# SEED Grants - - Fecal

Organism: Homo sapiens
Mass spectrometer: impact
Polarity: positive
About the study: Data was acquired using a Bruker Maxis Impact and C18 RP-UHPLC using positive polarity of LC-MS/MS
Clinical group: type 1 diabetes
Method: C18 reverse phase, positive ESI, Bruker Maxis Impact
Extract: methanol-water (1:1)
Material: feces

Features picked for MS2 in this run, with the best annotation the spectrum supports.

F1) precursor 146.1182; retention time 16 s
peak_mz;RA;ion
71.0718;59;
72.0808;69;C4H10N+ (loss of C3H6O2)
83.0494;213;C5H7O+ (loss of C2H9NO)
84.0796;641;C5H10N+ (loss of C2H6O2)
85.0852;105;
86.0969;214;C5H12N+ (loss of C2H4O2)
87.0438;999;C4H7O2+ (loss of C3H9N)
91.0550;71;
98.0963;89;C6H12N+ (loss of CH4O2)
100.1111;208;C6H14N+ (loss of CH2O2)
101.0592;242;C5H9O2+ (loss of C2H7N)
105.0431;57;
107.0579;50;
128.1072;251;C7H14NO+ (loss of H2O)
146.1182;720;C7H16NO2+ precursor
Annotation: The ion is C7H16NO2+. (p = 1.00)

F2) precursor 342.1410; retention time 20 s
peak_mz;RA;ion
85.0274;230;C4H5O2+
86.0967;586;C5H12N+
97.0279;330;C5H5O2+
105.0333;481;C7H5O+
122.0597;128;C7H8NO+
123.0440;153;C7H7O2+
127.0399;498;C6H7O3+
132.1019;618;C6H14NO2+
136.0757;262;C8H10NO+
138.0575;125;
144.0662;509;C6H10NO3+ (loss of C6H14O7)
145.0507;208;C6H9O4+ (loss of C6H15NO6)
148.0769;208;C9H10NO+ (loss of C3H14O9)
150.0551;172;C8H8NO2+ (loss of C4H16O8)
162.0773;844;C6H12NO4+ (loss of C6H12O6)
163.0760;450;C10H11O2+ (loss of C2H13NO8)
165.0564;226;C9H9O3+ (loss of C3H15NO7)
168.0669;160;C8H10NO3+ (loss of C4H14O7)
174.0772;290;C7H12NO4+ (loss of C5H12O6)
186.0788;158;
198.0776;134;C9H12NO4+ (loss of C3H12O6)
204.0873;175;C8H14NO5+ (loss of C4H10O5)
240.0872;364;C11H14NO5+ (loss of CH10O5)
280.1173;210;
288.1086;536;C12H18NO7+ (loss of 3 H2O)
306.1182;999;C12H20NO8+ (loss of 2 H2O)
308.1125;165;
324.1326;363;C12H22NO9+ (loss of H2O)
Annotation: Ion C12H24NO10+, likely [M+H]+ of C12H23NO10; structure open. (p = 0.95).
Structure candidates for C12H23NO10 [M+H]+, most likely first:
  6% O=C(CNC1C(O)OC(CO)C(O)C1O)C(O)C(O)C(O)CO
  4% 6-(alpha-glucosaminyl)-1D-myo-inositol, NC1C(OC2C(O)C(O)C(O)C(O)C2O)OC(CO)C(O)C1O
  4% NC1C(OC2C(O)OC(CO)C(O)C2O)OC(CO)C(O)C1O
  4% Trehalosamine, NC1C(OC2OC(CO)C(O)C(O)C2O)OC(CO)C(O)C1O
  82% none of these

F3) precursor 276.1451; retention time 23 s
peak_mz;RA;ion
84.0802;197;C5H10N+ (loss of C7H12O6)
86.0962;186;C5H12N+ (loss of C7H10O6)
87.0316;158;
88.0392;98;C3H6NO2+ (loss of C9H16O4)
97.0282;115;C5H5O2+ (loss of C7H17NO4)
98.0597;189;C5H8NO+ (loss of C7H14O5)
98.0966;153;C6H12N+ (loss of C6H10O6)
99.0439;117;C5H7O2+ (loss of C7H15NO4)
112.0392;133;C5H6NO2+ (loss of C7H16O4)
114.0553;101;C5H8NO2+ (loss of C7H14O4)
116.0699;119;C5H10NO2+ (loss of C7H12O4)
124.1119;99;C8H14N+ (loss of C4H8O6)
128.1068;199;C7H14NO+ (loss of C5H8O5)
130.0868;176;C6H12NO2+ (loss of C6H10O4)
132.1008;122;C6H14NO2+ (loss of C6H8O4)
140.1075;128;C8H14NO+ (loss of C4H8O5)
142.1232;149;C8H16NO+ (loss of C4H6O5)
143.0585;149;
144.1015;97;C7H14NO2+ (loss of C5H8O4)
152.0696;117;
161.0695;229;
170.1173;104;C9H16NO2+ (loss of C3H6O4)
187.1461;105;
205.1552;96;
212.1289;378;C11H18NO3+ (loss of CH2O2 + H2O)
230.1397;999;C11H20NO4+ (loss of CH2O2)
258.1349;296;C12H20NO5+ (loss of H2O)
276.1452;115;C12H22NO6+ precursor
Annotation: The ion is C12H22NO6+. Class: Carboxylic acids and derivatives. (p = 1.00)

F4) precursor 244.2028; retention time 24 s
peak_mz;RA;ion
72.0814;41;C4H10N+ (loss of C8H16N2O2)
86.0591;41;C4H8NO+ (loss of C8H18N2O)
100.0758;999;C5H10NO+ (loss of C7H16N2O)
101.0785;45;
114.0918;335;C6H12NO+ (loss of C6H14N2O)
128.1071;210;C7H14NO+ (loss of C5H12N2O)
227.1769;52;C12H23N2O2+ (loss of NH3)
244.2030;223;C12H26N3O2+ precursor
Annotation: Ion C12H26N3O2+, likely [M+H]+ of C12H25N3O2; structure open. (p = 0.93).
Structure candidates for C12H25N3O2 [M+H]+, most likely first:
  11% CCC(=O)NCCCCNCCCNC(C)=O (in silico)
  5% CCC(=O)NCCCNCCCCNC(C)=O (in silico)
  84% none of these

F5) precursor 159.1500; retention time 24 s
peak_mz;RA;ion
70.0654;75;C4H8N+ (loss of C4H11NO)
86.0960;999;C5H12N+ (loss of C3H7NO)
95.0505;91;
96.0794;59;C6H10N+ (loss of C2H9NO)
97.0653;53;
100.0766;63;C5H10NO+ (loss of C3H9N)
112.1139;126;C7H14N+ (loss of CH5NO)
114.1287;109;C7H16N+ (loss of CH3NO)
125.0038;73;
142.1235;74;C8H16NO+ (loss of NH3)
Annotation: Ion C8H19N2O+, likely [M+H]+ of C8H18N2O; structure open. (p = 0.92)

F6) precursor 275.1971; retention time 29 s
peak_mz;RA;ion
84.0805;999;C5H10N+ (loss of C8H17NO4)
85.0853;59;
86.0969;80;C5H12N+ (loss of C8H15NO4)
112.0775;61;C6H10NO+ (loss of C7H17NO3)
124.1129;323;C8H14N+ (loss of C5H13NO4)
126.1281;129;C8H16N+ (loss of C5H11NO4)
128.1069;66;C7H14NO+ (loss of C6H13NO3)
130.0870;991;C6H12NO2+ (loss of C7H15NO2)
139.1232;69;C8H15N2+ (loss of C5H12O4)
140.1073;601;C8H14NO+ (loss of C5H13NO3)
141.1393;63;C8H17N2+ (loss of C5H10O4)
142.1232;718;C8H16NO+ (loss of C5H11NO3)
145.0734;101;
153.0671;77;
169.1332;89;C9H17N2O+ (loss of C4H10O3)
170.1188;61;C9H16NO2+ (loss of C4H11NO2)
173.0136;98;
179.1200;111;C10H15N2O+ (loss of C3H12O3)
185.1294;81;C9H17N2O2+ (loss of C4H10O2)
187.1449;410;C9H19N2O2+ (loss of C4H8O2)
191.0236;66;
203.1386;205;C9H19N2O3+ (loss of C4H8O)
205.1562;369;C9H21N2O3+ (loss of C4H6O)
214.1444;137;C11H20NO3+ (loss of C2H7NO)
234.9508;114;
257.1862;191;C13H25N2O3+ (loss of H2O)
273.1848;80;
275.1985;433;C13H27N2O4+ precursor
Annotation: The ion is C13H27N2O4+. Class: Carboxylic acids and derivatives. May be an in-source fragment. (p = 0.99)

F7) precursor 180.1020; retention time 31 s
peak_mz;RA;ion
91.0534;104;C7H7+ (loss of C3H7NO2)
94.0641;43;C6H8N+ (loss of C4H6O2)
103.0557;106;C8H7+ (loss of C2H7NO2)
105.0702;102;C8H9+ (loss of C2H5NO2)
106.0647;51;C7H8N+ (loss of C3H6O2)
118.0647;100;C8H8N+ (loss of C2H6O2)
119.0736;502;
122.0630;44;
123.0659;43;
134.0970;999;C9H12N+ (loss of CH2O2)
135.0992;77;
137.1083;46;
151.0647;43;
162.0886;45;
164.0714;41;C9H10NO2+ (loss of CH4)
174.9861;41;
180.1017;71;C10H14NO2+ precursor
Annotation: Ion C10H14NO2+, likely [M+H]+ of C10H13NO2; structure open. (p = 0.96).
Structure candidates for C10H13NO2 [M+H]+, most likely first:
  45% N-Methylphenylalanine, CNC(Cc1ccccc1)C(=O)O
  55% none of these

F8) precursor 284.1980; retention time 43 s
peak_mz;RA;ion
81.0449;273;C4H5N2+
84.0807;187;C5H10N+
95.0605;314;C5H7N2+ (loss of C9H19NO3)
107.0607;362;C6H7N2+ (loss of C8H19NO3)
124.0868;775;C6H10N3+ (loss of C8H16O3)
125.0713;999;C6H9N2O+ (loss of C8H17NO2)
130.0876;141;C6H12NO2+ (loss of C8H14N2O)
142.0983;620;C6H12N3O+ (loss of C8H14O2)
143.1022;119;
149.1081;117;C9H13N2+ (loss of C5H13NO3)
157.0836;174;
174.9857;111;
177.1022;208;
179.0800;113;
203.0212;151;
206.1166;120;C12H16NO2+ (loss of C2H10N2O)
211.1431;104;C11H19N2O2+ (loss of C3H7NO)
223.0217;255;
223.1426;172;C12H19N2O2+ (loss of C2H7NO)
224.0239;112;
241.0312;173;
248.1754;174;C14H22N3O+ (loss of 2 H2O)
266.1866;859;C14H24N3O2+ (loss of H2O)
267.0103;108;
267.1682;117;C14H23N2O3+ (loss of NH3)
267.1890;138;
282.1874;109;
284.1956;208;C14H26N3O3+ precursor
Annotation: Tentative composition C14H26N3O3+. (p = 0.57)

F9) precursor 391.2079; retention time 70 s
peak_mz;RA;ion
86.0944;61;
112.0411;41;C5H6NO2+
116.0707;53;C5H10NO2+
128.1059;74;C7H14NO+
164.1068;134;C10H14NO+
194.1169;62;C11H16NO2+ (loss of C6H15NO6)
196.1312;46;
212.1299;209;C11H18NO3+ (loss of C6H13NO5)
216.1233;53;C10H18NO4+ (loss of C7H13NO4)
229.1587;57;C16H21O+ (loss of CH10N2O7)
230.1395;999;C11H20NO4+ (loss of C6H11NO4)
231.1419;68;
233.0798;329;C8H13N2O6+ (loss of C9H18O2)
242.1032;79;C11H16NO5+ (loss of C6H15NO3)
248.1525;105;
307.1652;190;C16H23N2O4+ (loss of CH8O4)
308.1696;68;
309.1795;58;C16H25N2O4+ (loss of CH6O4)
337.1786;65;C17H25N2O5+ (loss of 3 H2O)
355.1883;265;C17H27N2O6+ (loss of 2 H2O)
356.1891;49;
357.2051;42;
373.1942;80;C17H29N2O7+ (loss of H2O)
Annotation: Ion C17H31N2O8+, likely [M+H]+ of C17H30N2O8; structure open. Class: Carboxylic acids and derivatives. (p = 0.96).
Structure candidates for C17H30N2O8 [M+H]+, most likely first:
  16% CC(C)CC(NCC(=O)C(O)C(O)C(O)CO)C(=O)N1CCCC1C(=O)O (in silico)
  84% none of these

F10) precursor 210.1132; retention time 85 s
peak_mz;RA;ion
84.9588;87;
96.0449;104;C5H6NO+ (loss of C6H10O2)
105.0343;179;C7H5O+ (loss of C4H11NO2)
116.0494;192;C8H6N+ (loss of C3H10O3)
117.0539;49;
134.0608;184;C8H8NO+ (loss of C3H8O2)
144.0460;272;C9H6NO+ (loss of C2H10O2)
147.0681;88;
148.0393;89;C8H6NO2+ (loss of C3H10O)
149.0595;112;C9H9O2+ (loss of C2H7NO)
156.9749;96;
162.0556;999;C9H8NO2+ (loss of C2H8O)
162.0901;42;C10H12NO+ (loss of CH4O2)
163.0593;67;
174.9859;197;
184.9722;112;
Annotation: The ion is C11H16NO3+. (p = 0.99)

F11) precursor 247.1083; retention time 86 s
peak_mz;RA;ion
84.0786;48;
84.9591;57;
120.0809;78;C8H10N+ (loss of C5H5NO3)
128.0652;53;
129.0701;242;C10H9+ (loss of C3H6N2O3)
130.0671;110;C9H8N+ (loss of C4H7NO3)
132.0809;109;C9H10N+ (loss of C4H5NO3)
143.0743;75;
144.0833;128;
146.0612;103;C9H8NO+ (loss of C4H7NO2)
147.0290;42;
155.0710;83;C8H11O3+ (loss of C5H4N2)
156.0812;999;C11H10N+ (loss of C2H5NO3)
157.0872;62;
160.0764;95;C10H10NO+ (loss of C3H5NO2)
170.0598;116;C11H8NO+ (loss of C2H7NO2)
173.0503;59;
174.0909;111;C11H12NO+ (loss of C2H3NO2)
174.9836;53;
175.0947;51;
184.0735;74;
197.0114;49;
199.0641;75;
205.0693;48;
215.0615;45;
217.0793;61;
220.0289;50;
238.0396;69;
Annotation: Ion C13H15N2O3+, likely [M+H]+ of C13H14N2O3; structure open. (p = 0.94).
Structure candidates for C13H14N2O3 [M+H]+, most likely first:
  38% O=C(O)C1Cc2c([nH]c3ccccc23)C(CO)N1
  4% 3-(2-acetyl-1H-indol-3-yl)-2-aminopropanoic acid, CC(=O)c1[nH]c2ccccc2c1CC(N)C(=O)O
  3% 3-(3-acetylindol-3-yl)-2-aminopropanoic acid, CC(=O)C1(CC(N)C(=O)O)C=Nc2ccccc21
  55% none of these

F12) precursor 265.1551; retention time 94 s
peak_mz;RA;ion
91.0542;73;C7H7+ (loss of C7H14N2O3)
103.0540;146;C8H7+ (loss of C6H14N2O3)
120.0809;999;C8H10N+ (loss of C6H11NO3)
121.0849;93;
123.0436;51;C7H7O2+ (loss of C7H14N2O)
130.0502;134;C5H8NO3+ (loss of C9H13N)
163.0023;79;
234.9526;61;
Annotation: Ion C14H21N2O3+, likely [M+H]+ of C14H20N2O3; structure open. (p = 0.98)

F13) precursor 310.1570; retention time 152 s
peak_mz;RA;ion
185.0845;50;
186.0926;999;C12H12NO+ (loss of C6H8N2O)
187.0955;116;
198.0919;54;C13H12NO+ (loss of C5H8N2O)
200.1082;827;C13H14NO+ (loss of C5H6N2O)
201.1121;99;
228.1035;169;C14H14NO2+ (loss of C4H6N2)
310.1570;344;C18H20N3O2+ precursor
Annotation: Ion C18H20N3O2+, likely [M+H]+ of C18H19N3O2; structure open. Class: Indoles and derivatives. (p = 0.92).
Structure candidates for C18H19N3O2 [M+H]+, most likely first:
  27% Cc1nccn1CC1CCc2c(c3cccc(O)c3n2C)C1=O
  13% Cc1nccn1CC1CCc2c(c3ccc(O)cc3n2C)C1=O
  10% Cc1nccn1CC1CCc2c(c3cc(O)ccc3n2C)C1=O
  50% none of these

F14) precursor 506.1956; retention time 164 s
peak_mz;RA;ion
103.0403;91;C4H7O3+
119.0740;91;
127.0403;198;C6H7O3+
136.0775;488;C8H10NO+
145.0513;125;C6H9O4+
181.0907;187;
223.0983;93;C12H15O4+
230.1439;103;
243.1088;100;
247.0907;110;C9H15N2O6+
252.1054;198;
254.1208;277;C16H16NO2+
256.0993;111;C15H14NO3+
261.1122;110;C15H17O4+
269.1321;708;
270.1320;173;
281.1406;99;C15H21O5+
283.1550;135;
298.1093;250;C17H16NO4+
315.1369;999;
316.1429;179;
337.1083;200;C20H17O5+ (loss of C7H11N3O2)
432.1911;89;C25H26N3O4+ (loss of C2H2O3)
433.1761;185;C25H25N2O5+ (loss of C2H3NO2)
461.1747;159;C26H25N2O6+ (loss of CH3NO)
478.2025;228;C26H28N3O6+ (loss of CO)
504.2378;116;
504.2655;91;
Annotation: Ion C27H28N3O7+, likely [M+H]+ of C27H27N3O7; structure open. Class: Carboxylic acids and derivatives. (p = 0.91).
Structure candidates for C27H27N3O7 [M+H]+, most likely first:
  14% NC1Cc2ccc(O)c(c2)Oc2ccc(cc2)CC(C(=O)O)NC(=O)C(Cc2ccc(O)cc2)NC1=O (in silico)
  3% NC1Cc2ccc(cc2)Oc2cc(ccc2O)CC(C(=O)O)N=C(O)C(Cc2ccc(O)cc2)N=C1O (in silico)
  83% none of these

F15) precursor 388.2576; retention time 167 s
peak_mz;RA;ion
89.0605;952;C4H9O2+ (*CCOCCO)
133.0870;999;C6H13O3+ (*CCOCCOCCO)
134.0900;67;
177.1139;300;C8H17O4+ (*CCOCCOCCOCCO)
371.2301;143;C16H35O9+ (loss of NH3)
Annotation: Best structure, with high confidence: Octaethylene glycol, OCCOCCOCCOCCOCCOCCOCCOCCO (C16H34O9, [M+NH4]+). Class: Organooxygen compounds. (p = 0.92).
Structure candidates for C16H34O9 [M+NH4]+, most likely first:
  92% Octaethylene glycol, OCCOCCOCCOCCOCCOCCOCCOCCO
  8% none of these

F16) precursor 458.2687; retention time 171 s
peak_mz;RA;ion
72.0815;77;C4H10N+
107.0498;75;C7H7O+
112.1121;40;C7H14N+
123.0455;102;C7H7O2+
149.0627;52;
165.0566;80;C9H9O3+
205.1357;94;C12H17N2O+
206.1201;626;C12H16NO2+
207.1235;95;
220.1367;90;
221.1315;176;
222.1153;999;
223.1176;156;
223.1441;41;C12H19N2O2+
236.1323;60;
239.1407;46;C12H19N2O3+
276.2097;92;C16H26N3O+ (loss of C9H10O4)
277.1946;163;
292.2052;146;
293.1903;154;C21H25O+ (loss of C4H11N3O4)
294.1928;48;
294.2206;104;
310.2159;88;
315.1362;60;
441.2410;139;C25H33N2O5+ (loss of NH3)
442.2469;54;
455.2379;40;
458.2692;686;C25H36N3O5+ precursor
Annotation: Ion C25H36N3O5+, likely [M+H]+ of C25H35N3O5; structure open. Class: Phenols. (p = 0.95)

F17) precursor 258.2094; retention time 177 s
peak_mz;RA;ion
70.0662;45;C4H8N+ (loss of C10H20O3)
81.0712;62;C6H9+ (loss of C8H19NO3)
95.0861;42;C7H11+ (loss of C7H17NO3)
213.0459;60;
217.0694;42;
222.1884;352;C14H24NO+ (loss of 2 H2O)
223.1922;46;
231.0563;110;
240.1990;999;C14H26NO2+ (loss of H2O)
241.2024;99;
258.2097;393;C14H28NO3+ precursor
Annotation: Ion C14H28NO3+, likely [M+H]+ of C14H27NO3; structure open. (p = 0.90)

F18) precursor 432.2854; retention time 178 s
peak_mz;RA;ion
87.0442;43;C4H7O2+
89.0604;850;C4H9O2+
90.0643;52;
133.0876;999;C6H13O3+
134.0908;60;
177.1144;332;
221.1412;50;
231.0565;54;
249.0679;56;
415.2585;139;C18H39O10+ (loss of NH3)
Annotation: The ion is C18H42NO10+. Class: Organooxygen compounds. (p = 1.00)

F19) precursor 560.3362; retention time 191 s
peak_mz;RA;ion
83.0493;81;C5H7O+
87.0447;231;C4H7O2+
89.0610;671;C4H9O2+
99.0463;185;
111.0463;322;
125.0633;83;
129.0572;76;
131.0716;132;C6H11O3+
133.0883;999;
137.0628;70;
151.0997;102;
155.0726;405;
173.0847;119;
175.1007;89;
177.1152;338;
181.0528;148;
195.1259;112;
199.1006;78;
221.1425;67;
261.1377;80;
287.1531;97;
291.1271;240;
305.1639;128;
331.1782;67;
337.1096;147;
349.1913;98;
543.3098;484;
544.3129;160;
Annotation: The ion is C24H50NO13+. (p = 0.99)

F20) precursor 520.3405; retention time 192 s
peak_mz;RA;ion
87.0455;48;C4H7O2+
89.0610;764;C4H9O2+
133.0883;999;
134.0915;79;
177.1154;369;
221.1421;63;
503.3130;160;C22H47O12+ (loss of NH3)
504.3170;40;
518.3542;94;
Annotation: The ion is C22H50NO12+. (p = 0.97)

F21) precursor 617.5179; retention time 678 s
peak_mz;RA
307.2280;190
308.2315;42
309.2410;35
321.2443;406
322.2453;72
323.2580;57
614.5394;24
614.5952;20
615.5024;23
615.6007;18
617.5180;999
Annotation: Ion C37H70NaO5+, likely [M+Na]+ of C37H70O5; structure open. (p = 0.90)
